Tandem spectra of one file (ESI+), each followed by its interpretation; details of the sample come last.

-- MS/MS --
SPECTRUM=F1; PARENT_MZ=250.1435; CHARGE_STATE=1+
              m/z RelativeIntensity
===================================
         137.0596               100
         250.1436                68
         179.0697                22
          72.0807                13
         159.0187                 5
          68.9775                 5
Ion formula C14H20NO3+; adduct and structure open. Class: Phenols. (p = 0.99). RT = 3.1 min.
Peak formulas, by exact mass: 250.1436 C14H20NO3+ (precursor); 179.0697 C10H11O3+; 137.0596 C8H9O2+; 72.0807 C4H10N+

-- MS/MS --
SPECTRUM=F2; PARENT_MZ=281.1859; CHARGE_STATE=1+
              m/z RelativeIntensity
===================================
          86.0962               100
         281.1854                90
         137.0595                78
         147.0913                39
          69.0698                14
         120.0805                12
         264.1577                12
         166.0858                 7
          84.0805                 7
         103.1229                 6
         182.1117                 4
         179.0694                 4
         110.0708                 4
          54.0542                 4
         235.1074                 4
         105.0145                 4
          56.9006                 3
C15H25N2O3+; most likely C15H24N2O3 as [M+H]+. No structure assigned. Class: Phenols. (p = 0.95). RT = 3.3 min.
Possible structures for C15H24N2O3 [M+H]+ (probability): COc1cc(CCC(=O)NCCCCCN)ccc1O (in silico): 0.21; something else: 0.79
Peak formulas, by exact mass: 281.1854 C15H25N2O3+ (precursor); 166.0858 C9H12NO2+; 147.0913 C9H11N2+; 137.0595 C8H9O2+; 120.0805 C8H10N+; 103.1229 C5H15N2+; 86.0962 C5H12N+; 84.0805 C5H10N+; 69.0698 C5H9+

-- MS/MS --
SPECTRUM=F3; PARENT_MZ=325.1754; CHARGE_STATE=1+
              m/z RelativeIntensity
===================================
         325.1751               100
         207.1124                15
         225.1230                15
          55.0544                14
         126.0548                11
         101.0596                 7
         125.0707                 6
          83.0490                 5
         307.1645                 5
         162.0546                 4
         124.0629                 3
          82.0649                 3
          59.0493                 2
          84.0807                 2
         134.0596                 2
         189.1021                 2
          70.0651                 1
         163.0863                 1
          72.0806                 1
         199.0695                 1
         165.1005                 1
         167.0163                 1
Tentative composition C16H25N2O5+. This ion alone may not settle the call. (p = 0.61). RT = 3.7 min.
Peak formulas, by exact mass: 325.1751 C16H25N2O5+ (precursor); 307.1645 C16H23N2O4+; 225.1230 C11H17N2O3+; 207.1124 C11H15N2O2+; 189.1021 C11H13N2O+; 163.0863 C9H11N2O+; 162.0546 C9H8NO2+; 134.0596 C8H8NO+; 126.0548 C6H8NO2+; 125.0707 C6H9N2O+; 124.0629 C6H8N2O+•; 101.0596 C5H9O2+; 84.0807 C5H10N+; 83.0490 C5H7O+; 82.0649 C5H8N+; 72.0806 C4H10N+; 70.0651 C4H8N+; 59.0493 C3H7O+; 55.0544 C4H7+

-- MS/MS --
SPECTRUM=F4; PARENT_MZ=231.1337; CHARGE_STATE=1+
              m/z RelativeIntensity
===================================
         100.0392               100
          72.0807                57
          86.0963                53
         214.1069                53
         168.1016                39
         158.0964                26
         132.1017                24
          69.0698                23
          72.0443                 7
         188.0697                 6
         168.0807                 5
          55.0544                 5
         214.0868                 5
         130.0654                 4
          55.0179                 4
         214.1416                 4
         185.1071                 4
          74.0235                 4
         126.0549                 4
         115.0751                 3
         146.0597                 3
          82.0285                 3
C10H19N2O4+; most likely C10H18N2O4 as [M+H]+. No structure assigned. Class: Carboxylic acids and derivatives. (p = 0.97). RT = 3.8 min.
Possible structures for C10H18N2O4 [M+H]+ (probability): CCC(C)C(NC(=O)CCC(N)=O)C(=O)O (in silico): 0.09; CC(C)CC(NC(=O)CCC(N)=O)C(=O)O (in silico): 0.07; something else: 0.84
Peak formulas, by exact mass: 214.1069 C10H16NO4+; 168.1016 C9H14NO2+; 132.1017 C6H14NO2+; 130.0654 C9H8N+; 100.0392 C4H6NO2+; 86.0963 C5H12N+; 72.0807 C4H10N+; 72.0443 C3H6NO+; 69.0698 C5H9+; 55.0544 C4H7+; 55.0179 C3H3O+

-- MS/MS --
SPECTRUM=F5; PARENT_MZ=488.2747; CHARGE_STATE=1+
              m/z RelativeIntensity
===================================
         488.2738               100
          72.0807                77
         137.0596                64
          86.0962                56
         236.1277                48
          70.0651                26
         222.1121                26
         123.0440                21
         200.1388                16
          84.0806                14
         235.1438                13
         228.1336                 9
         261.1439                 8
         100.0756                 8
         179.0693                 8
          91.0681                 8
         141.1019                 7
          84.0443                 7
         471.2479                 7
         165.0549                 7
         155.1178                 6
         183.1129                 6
Ion formula C26H38N3O6+; adduct and structure open. Class: Phenols. (p = 0.98). RT = 3.9 min.
Peak formulas, by exact mass: 488.2738 C26H38N3O6+ (precursor); 471.2479 C26H35N2O6+; 261.1439 C11H21N2O5+; 236.1277 C13H18NO3+; 235.1438 C13H19N2O2+; 228.1336 C10H18N3O3+; 222.1121 C12H16NO3+; 200.1388 C9H18N3O2+; 183.1129 C9H15N2O2+; 179.0693 C10H11O3+; 165.0549 C9H9O3+; 155.1178 C8H15N2O+; 141.1019 C7H13N2O+; 137.0596 C8H9O2+; 123.0440 C7H7O2+; 100.0756 C5H10NO+; 86.0962 C5H12N+; 84.0806 C5H10N+; 84.0443 C4H6NO+; 72.0807 C4H10N+; 70.0651 C4H8N+

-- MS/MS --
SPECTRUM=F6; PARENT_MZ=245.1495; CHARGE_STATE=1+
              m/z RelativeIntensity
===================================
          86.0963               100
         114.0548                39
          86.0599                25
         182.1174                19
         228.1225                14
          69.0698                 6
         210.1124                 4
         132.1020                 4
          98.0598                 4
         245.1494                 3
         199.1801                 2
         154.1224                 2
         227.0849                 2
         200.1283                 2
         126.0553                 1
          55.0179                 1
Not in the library, but it fragments like gamma-Glutamylleucine (CC(C)CC(N=C(O)CCC(N)C(=O)O)C(=O)O) offset by -15.9949 = -O. Formula C11H20N2O4, [M+H]+. The link is tentative. RT = 4.0 min.
Peak formulas, by exact mass: 245.1494 C11H21N2O4+ (precursor); 228.1225 C11H18NO4+; 182.1174 C10H16NO2+; 154.1224 C9H16NO+; 132.1020 C6H14NO2+; 126.0553 C6H8NO2+; 114.0548 C5H8NO2+; 86.0963 C5H12N+; 86.0599 C4H8NO+

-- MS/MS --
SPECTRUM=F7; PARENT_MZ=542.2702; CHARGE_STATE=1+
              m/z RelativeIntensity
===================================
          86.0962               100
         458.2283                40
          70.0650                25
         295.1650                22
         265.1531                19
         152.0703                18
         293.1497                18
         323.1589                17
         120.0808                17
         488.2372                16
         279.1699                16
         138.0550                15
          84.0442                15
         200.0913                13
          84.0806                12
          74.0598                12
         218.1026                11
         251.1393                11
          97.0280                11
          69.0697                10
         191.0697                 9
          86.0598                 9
C25H40N3O10+; most likely C25H39N3O10 as [M+H]+. No structure assigned. (p = 0.90). RT = 4.1 min.
Possible structures for C25H39N3O10 [M+H]+ (probability): CC(C)CC(NC(=O)C(NCC(=O)C(O)C(O)C(O)CO)C(C)O)C(=O)NC(Cc1ccccc1)C(=O)O (in silico): 0.16; CCC(C)C(NC(=O)C(NCC(=O)C(O)C(O)C(O)CO)C(C)O)C(=O)NC(Cc1ccccc1)C(=O)O (in silico): 0.03; something else: 0.81
Peak formulas, by exact mass: 488.2372 C25H34N3O7+; 458.2283 C24H32N3O6+; 323.1589 C16H23N2O5+; 295.1650 C15H23N2O4+; 293.1497 C15H21N2O4+; 279.1699 C15H23N2O3+; 251.1393 C13H19N2O3+; 218.1026 C9H16NO5+; 200.0913 C9H14NO4+; 191.0697 C11H11O3+; 152.0703 C8H10NO2+; 138.0550 C7H8NO2+; 120.0808 C8H10N+; 97.0280 C5H5O2+; 86.0962 C5H12N+; 86.0598 C4H8NO+; 84.0806 C5H10N+; 84.0442 C4H6NO+; 74.0598 C3H8NO+; 70.0650 C4H8N+; 69.0697 C5H9+

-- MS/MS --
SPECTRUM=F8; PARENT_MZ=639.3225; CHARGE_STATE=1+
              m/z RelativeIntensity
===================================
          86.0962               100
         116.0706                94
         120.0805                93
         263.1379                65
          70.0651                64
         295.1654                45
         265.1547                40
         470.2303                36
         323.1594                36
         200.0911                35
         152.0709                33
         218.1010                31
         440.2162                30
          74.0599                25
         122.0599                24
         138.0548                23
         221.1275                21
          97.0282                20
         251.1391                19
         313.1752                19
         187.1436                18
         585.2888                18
C30H47N4O11+; most likely C30H46N4O11 as [M+H]+. No structure assigned. Class: Carboxylic acids and derivatives. (p = 0.96). RT = 4.3 min.
Possible structures for C30H46N4O11 [M+H]+ (probability): CCC(C)C(NC(=O)C(NCC(=O)C(O)C(O)C(O)CO)C(C)O)C(=O)NC(Cc1ccccc1)C(=O)N1CCCC1C(=O)O (in silico): 0.22; something else: 0.78
Peak formulas, by exact mass: 470.2303 C27H34O7+•; 440.2162 C21H32N2O8+•; 323.1594 C16H23N2O5+; 313.1752 C15H25N2O5+; 295.1654 C15H23N2O4+; 265.1547 C14H21N2O3+; 263.1379 C14H19N2O3+; 251.1391 C13H19N2O3+; 221.1275 C12H17N2O2+; 200.0911 C9H14NO4+; 187.1436 C9H19N2O2+; 152.0709 C8H10NO2+; 138.0548 C7H8NO2+; 122.0599 C7H8NO+; 120.0805 C8H10N+; 116.0706 C5H10NO2+; 97.0282 C5H5O2+; 86.0962 C5H12N+; 74.0599 C3H8NO+; 70.0651 C4H8N+

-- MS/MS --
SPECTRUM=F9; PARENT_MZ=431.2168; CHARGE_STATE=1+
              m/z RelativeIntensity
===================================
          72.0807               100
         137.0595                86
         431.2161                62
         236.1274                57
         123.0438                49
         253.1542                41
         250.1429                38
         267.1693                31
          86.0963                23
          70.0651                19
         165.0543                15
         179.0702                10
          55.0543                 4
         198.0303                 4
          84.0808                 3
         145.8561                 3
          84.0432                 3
C23H31N2O6+; most likely C23H30N2O6 as [M+H]+. No structure assigned. Class: Phenols. (p = 1.00). RT = 4.3 min.
Possible structures for C23H30N2O6 [M+H]+ (probability): COc1cc(CCC(=O)NCCCCNC(=O)CCc2ccc(O)c(O)c2)ccc1O (in silico): 0.20; COc1ccc(CCC(=O)NCCCCNC(=O)CCc2ccc(O)c(O)c2)cc1O (in silico): 0.03; something else: 0.77
Peak formulas, by exact mass: 431.2161 C23H31N2O6+ (precursor); 267.1693 C14H23N2O3+; 253.1542 C13H21N2O3+; 250.1429 C14H20NO3+; 236.1274 C13H18NO3+; 179.0702 C10H11O3+; 165.0543 C9H9O3+; 137.0595 C8H9O2+; 123.0438 C7H7O2+; 86.0963 C5H12N+; 72.0807 C4H10N+; 70.0651 C4H8N+; 55.0543 C4H7+

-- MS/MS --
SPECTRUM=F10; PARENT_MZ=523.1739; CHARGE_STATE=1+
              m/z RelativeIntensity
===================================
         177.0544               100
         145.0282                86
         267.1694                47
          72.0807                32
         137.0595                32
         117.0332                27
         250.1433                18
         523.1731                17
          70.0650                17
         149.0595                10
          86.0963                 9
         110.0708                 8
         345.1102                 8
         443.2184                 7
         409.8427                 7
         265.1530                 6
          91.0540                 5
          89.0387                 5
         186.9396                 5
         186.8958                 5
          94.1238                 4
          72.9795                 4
C24H31N2O9S+; most likely C24H30N2O9S as [M+H]+. No structure assigned. Class: Cinnamic acids and derivatives. (p = 0.92). RT = 4.4 min.
Possible structures for C24H30N2O9S [M+H]+ (probability): COc1cc(CCC(=O)NCCCCNC(=O)C=Cc2ccc(OS(=O)(=O)O)c(OC)c2)ccc1O (in silico): 0.18; something else: 0.82
Peak formulas, by exact mass: 523.1731 C24H31N2O9S+ (precursor); 443.2184 C24H31N2O6+; 267.1694 C14H23N2O3+; 250.1433 C14H20NO3+; 177.0544 C10H9O3+; 149.0595 C9H9O2+; 145.0282 C9H5O2+; 137.0595 C8H9O2+; 117.0332 C8H5O+; 91.0540 C7H7+; 89.0387 C7H5+; 86.0963 C5H12N+; 72.0807 C4H10N+; 70.0650 C4H8N+

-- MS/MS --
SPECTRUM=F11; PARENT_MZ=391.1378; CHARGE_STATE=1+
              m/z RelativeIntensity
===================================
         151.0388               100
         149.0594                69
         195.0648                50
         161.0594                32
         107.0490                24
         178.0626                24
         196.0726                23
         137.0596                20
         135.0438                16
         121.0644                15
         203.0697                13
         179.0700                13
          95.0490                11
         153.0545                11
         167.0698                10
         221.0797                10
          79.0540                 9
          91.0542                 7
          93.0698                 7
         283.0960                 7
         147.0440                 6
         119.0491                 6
C20H23O8+; most likely C20H22O8 as [M+H]+. No structure assigned. (p = 0.81). RT = 4.6 min.
Peak formulas, by exact mass: 283.0960 C17H15O4+; 221.0797 C12H13O4+; 203.0697 C12H11O3+; 196.0726 C10H12O4+•; 195.0648 C10H11O4+; 179.0700 C10H11O3+; 178.0626 C10H10O3+•; 167.0698 C9H11O3+; 161.0594 C10H9O2+; 153.0545 C8H9O3+; 151.0388 C8H7O3+; 149.0594 C9H9O2+; 147.0440 C9H7O2+; 137.0596 C8H9O2+; 135.0438 C8H7O2+; 121.0644 C8H9O+; 119.0491 C8H7O+; 107.0490 C7H7O+; 95.0490 C6H7O+; 93.0698 C7H9+; 91.0542 C7H7+; 79.0540 C6H7+

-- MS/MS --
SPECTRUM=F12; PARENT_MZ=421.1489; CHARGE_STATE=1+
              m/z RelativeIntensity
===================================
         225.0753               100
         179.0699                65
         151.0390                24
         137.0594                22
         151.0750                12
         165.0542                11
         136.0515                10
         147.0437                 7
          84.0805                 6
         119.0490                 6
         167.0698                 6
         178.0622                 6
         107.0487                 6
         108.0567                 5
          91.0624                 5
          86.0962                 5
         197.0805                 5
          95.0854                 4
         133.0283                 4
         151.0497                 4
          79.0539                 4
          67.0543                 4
Ion formula C21H25O9+; adduct and structure open. (p = 0.99). RT = 4.7 min.
Peak formulas, by exact mass: 225.0753 C11H13O5+; 197.0805 C10H13O4+; 179.0699 C10H11O3+; 167.0698 C9H11O3+; 165.0542 C9H9O3+; 151.0750 C9H11O2+; 151.0390 C8H7O3+; 147.0437 C9H7O2+; 137.0594 C8H9O2+; 133.0283 C8H5O2+; 119.0490 C8H7O+; 107.0487 C7H7O+; 95.0854 C7H11+

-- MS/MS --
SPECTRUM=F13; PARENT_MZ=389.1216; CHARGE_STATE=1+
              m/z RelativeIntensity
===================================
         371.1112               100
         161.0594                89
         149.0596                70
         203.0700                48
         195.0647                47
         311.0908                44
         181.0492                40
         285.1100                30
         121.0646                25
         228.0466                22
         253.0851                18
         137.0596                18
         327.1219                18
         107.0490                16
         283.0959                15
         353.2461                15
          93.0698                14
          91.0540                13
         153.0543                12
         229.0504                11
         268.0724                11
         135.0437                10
C20H21O8+; most likely C20H20O8 as [M+H]+. No structure assigned. (p = 0.92). RT = 4.8 min.
Peak formulas, by exact mass: 371.1112 C20H19O7+; 327.1219 C19H19O5+; 311.0908 C18H15O5+; 283.0959 C17H15O4+; 268.0724 C16H12O4+•; 253.0851 C16H13O3+; 203.0700 C12H11O3+; 195.0647 C10H11O4+; 181.0492 C9H9O4+; 161.0594 C10H9O2+; 153.0543 C8H9O3+; 149.0596 C9H9O2+; 137.0596 C8H9O2+; 135.0437 C8H7O2+; 121.0646 C8H9O+; 107.0490 C7H7O+; 93.0698 C7H9+; 91.0540 C7H7+

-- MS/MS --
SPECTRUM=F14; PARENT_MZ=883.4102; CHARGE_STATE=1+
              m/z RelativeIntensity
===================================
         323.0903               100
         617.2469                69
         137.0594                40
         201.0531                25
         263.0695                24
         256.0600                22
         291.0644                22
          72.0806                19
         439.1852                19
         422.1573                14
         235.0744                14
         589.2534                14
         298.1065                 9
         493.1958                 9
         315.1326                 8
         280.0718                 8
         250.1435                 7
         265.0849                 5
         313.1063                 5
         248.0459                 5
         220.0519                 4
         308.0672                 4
Not annotated. RT = 4.9 min

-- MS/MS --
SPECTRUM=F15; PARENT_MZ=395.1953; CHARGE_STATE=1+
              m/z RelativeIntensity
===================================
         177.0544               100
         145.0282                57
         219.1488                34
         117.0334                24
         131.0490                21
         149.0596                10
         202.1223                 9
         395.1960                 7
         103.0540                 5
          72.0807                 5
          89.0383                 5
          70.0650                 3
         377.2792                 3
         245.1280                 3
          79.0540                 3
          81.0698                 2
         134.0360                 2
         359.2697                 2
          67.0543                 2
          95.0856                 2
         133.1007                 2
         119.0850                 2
C23H27N2O4+; most likely C23H26N2O4 as [M+H]+. No structure assigned. Class: Cinnamic acids and derivatives. (p = 0.97). RT = 5.3 min.
Possible structures for C23H26N2O4 [M+H]+ (probability): COc1cc(C=CC(=O)N(CCCCN)C(=O)C=Cc2ccccc2)ccc1O (in silico): 0.09; COc1cc(C=CC(O)=NCCCCNC(=O)C=Cc2ccccc2)ccc1O (in silico): 0.05; something else: 0.86
Peak formulas, by exact mass: 395.1960 C23H27N2O4+ (precursor); 219.1488 C13H19N2O+; 202.1223 C13H16NO+; 177.0544 C10H9O3+; 149.0596 C9H9O2+; 145.0282 C9H5O2+; 131.0490 C9H7O+; 117.0334 C8H5O+; 103.0540 C8H7+; 89.0383 C7H5+; 72.0807 C4H10N+

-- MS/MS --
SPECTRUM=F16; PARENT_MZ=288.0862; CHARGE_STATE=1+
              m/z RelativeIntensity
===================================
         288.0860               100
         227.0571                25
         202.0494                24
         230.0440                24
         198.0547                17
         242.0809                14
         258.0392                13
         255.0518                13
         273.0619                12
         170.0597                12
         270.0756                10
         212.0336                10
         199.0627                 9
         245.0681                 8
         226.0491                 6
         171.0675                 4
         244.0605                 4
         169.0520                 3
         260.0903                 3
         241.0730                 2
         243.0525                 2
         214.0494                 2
C15H14NO5+; most likely C15H13NO5 as [M+H]+. No structure assigned. (p = 0.96). RT = 5.4 min.
Peak formulas, by exact mass: 288.0860 C15H14NO5+ (precursor); 273.0619 C14H11NO5+•; 270.0756 C15H12NO4+; 260.0903 C14H14NO4+; 258.0392 C13H8NO5+; 255.0518 C14H9NO4+•; 245.0681 C13H11NO4+•; 244.0605 C13H10NO4+; 242.0809 C14H12NO3+; 230.0440 C12H8NO4+; 227.0571 C13H9NO3+•; 226.0491 C13H8NO3+; 214.0494 C12H8NO3+; 202.0494 C11H8NO3+; 199.0627 C12H9NO2+•; 198.0547 C12H8NO2+; 171.0675 C11H9NO+•; 170.0597 C11H8NO+; 169.0520 C11H7NO+•

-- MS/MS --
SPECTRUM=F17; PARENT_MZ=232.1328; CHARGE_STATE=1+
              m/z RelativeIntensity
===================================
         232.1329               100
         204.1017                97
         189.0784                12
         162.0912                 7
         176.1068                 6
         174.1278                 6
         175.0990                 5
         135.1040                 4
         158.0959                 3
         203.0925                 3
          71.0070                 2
C14H18NO2+; most likely C14H17NO2 as [M+H]+. No structure assigned. (p = 0.81). RT = 5.7 min.
Possible structures for C14H17NO2 [M+H]+ (probability): 6-ethoxy-3-ethyl-2-methyl-1H-quinolin-4-one, CCOc1ccc2[nH]c(C)c(CC)c(=O)c2c1: 0.08; 6-ethoxy-2-ethyl-3-methyl-1H-quinolin-4-one, CCOc1ccc2[nH]c(CC)c(C)c(=O)c2c1: 0.06; something else: 0.86
Peak formulas, by exact mass: 232.1329 C14H18NO2+ (precursor); 204.1017 C12H14NO2+; 189.0784 C11H11NO2+•; 176.1068 C11H14NO+; 174.1278 C12H16N+; 162.0912 C10H12NO+

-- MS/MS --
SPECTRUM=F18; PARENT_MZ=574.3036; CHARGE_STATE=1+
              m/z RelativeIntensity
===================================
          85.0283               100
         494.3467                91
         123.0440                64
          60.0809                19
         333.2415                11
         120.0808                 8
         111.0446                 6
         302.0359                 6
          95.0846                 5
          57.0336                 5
C28H48NO9S+; most likely C28H47NO9S as [M+H]+. No structure assigned. (p = 0.96). RT = 5.9 min.
Possible structures for C28H47NO9S [M+H]+ (probability): C[N+](C)(C)CC(CC(=O)[O-])OC(=O)CCCCCCCCCCCCCCc1cc(O)cc(OS(=O)(=O)O)c1 (in silico): 0.22; something else: 0.78
Peak formulas, by exact mass: 494.3467 C28H48NO6+; 333.2415 C21H33O3+; 123.0440 C7H7O2+; 120.0808 C8H10N+; 111.0446 C6H7O2+; 95.0846 C7H11+; 85.0283 C4H5O2+; 60.0809 C3H10N+; 57.0336 C3H5O+

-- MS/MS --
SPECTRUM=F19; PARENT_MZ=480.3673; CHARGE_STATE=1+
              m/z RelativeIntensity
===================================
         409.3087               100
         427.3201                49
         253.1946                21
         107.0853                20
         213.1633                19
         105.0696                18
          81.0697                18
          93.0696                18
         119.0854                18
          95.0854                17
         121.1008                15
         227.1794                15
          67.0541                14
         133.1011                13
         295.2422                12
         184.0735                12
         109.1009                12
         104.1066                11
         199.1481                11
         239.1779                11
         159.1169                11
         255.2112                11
Ion formula C28H50NO5+; adduct and structure open. Class: Steroids and steroid derivatives. (p = 0.99). RT = 6.7 min.
Peak formulas, by exact mass: 427.3201 C28H43O3+; 409.3087 C28H41O2+; 255.2112 C19H27+; 253.1946 C19H25+; 227.1794 C17H23+; 213.1633 C16H21+; 199.1481 C15H19+; 184.0735 C9H12O4+•; 159.1169 C12H15+; 133.1011 C10H13+; 121.1008 C9H13+; 119.0854 C9H11+; 109.1009 C8H13+; 107.0853 C8H11+; 105.0696 C8H9+; 95.0854 C7H11+; 93.0696 C7H9+; 81.0697 C6H9+; 67.0541 C5H7+

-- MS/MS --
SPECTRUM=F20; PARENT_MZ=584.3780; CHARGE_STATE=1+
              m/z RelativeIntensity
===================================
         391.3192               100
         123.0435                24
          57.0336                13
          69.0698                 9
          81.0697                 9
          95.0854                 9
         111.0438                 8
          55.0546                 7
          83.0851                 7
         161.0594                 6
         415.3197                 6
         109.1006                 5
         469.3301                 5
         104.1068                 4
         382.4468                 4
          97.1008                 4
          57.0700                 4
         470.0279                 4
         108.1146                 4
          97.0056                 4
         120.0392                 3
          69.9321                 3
C31H54NO9+; most likely C31H50O9 as [M+NH4]+. No structure assigned. (p = 0.97). RT = 7.5 min.
Peak formulas, by exact mass: 469.3301 C30H45O4+; 415.3197 C27H43O3+; 391.3192 C25H43O3+; 161.0594 C10H9O2+; 123.0435 C7H7O2+; 111.0438 C6H7O2+; 109.1006 C8H13+; 95.0854 C7H11+; 83.0851 C6H11+; 81.0697 C6H9+; 69.0698 C5H9+; 57.0336 C3H5O+; 55.0546 C4H7+

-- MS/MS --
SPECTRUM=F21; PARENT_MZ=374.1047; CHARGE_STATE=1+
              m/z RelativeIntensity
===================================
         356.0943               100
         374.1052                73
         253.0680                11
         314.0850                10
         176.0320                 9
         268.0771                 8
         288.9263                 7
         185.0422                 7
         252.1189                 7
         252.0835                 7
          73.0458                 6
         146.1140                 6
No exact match. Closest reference: N-acetylneuraminate, CC(=O)NC1C(O)CC(O)(C(=O)O)OC1C(O)C(O)CO ([M+Na]+ 332.0952), shifted by +42.0106 (+C2H2O). So [M+Na]+ of C13H21NO10. The scaffold is a hypothesis. RT = 8.5 min.
Peak formulas, by exact mass: 374.1052 C13H21NNaO10+ (precursor); 356.0943 C13H19NNaO9+; 314.0850 C11H17NNaO8+; 253.0680 C10H14NaO6+; 252.0835 C10H15NNaO5+; 185.0422 C6H10NaO5+; 176.0320 C7H7NNaO3+

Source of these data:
Organism: Mus musculus
MS platform: Q Exactive
Preparation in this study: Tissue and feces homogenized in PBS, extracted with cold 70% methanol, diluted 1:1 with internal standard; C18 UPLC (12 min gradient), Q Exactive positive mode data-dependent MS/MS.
Sample metadata: material: feces; extract: 70% methanol
Project: BAAT knockout mouse metabolome
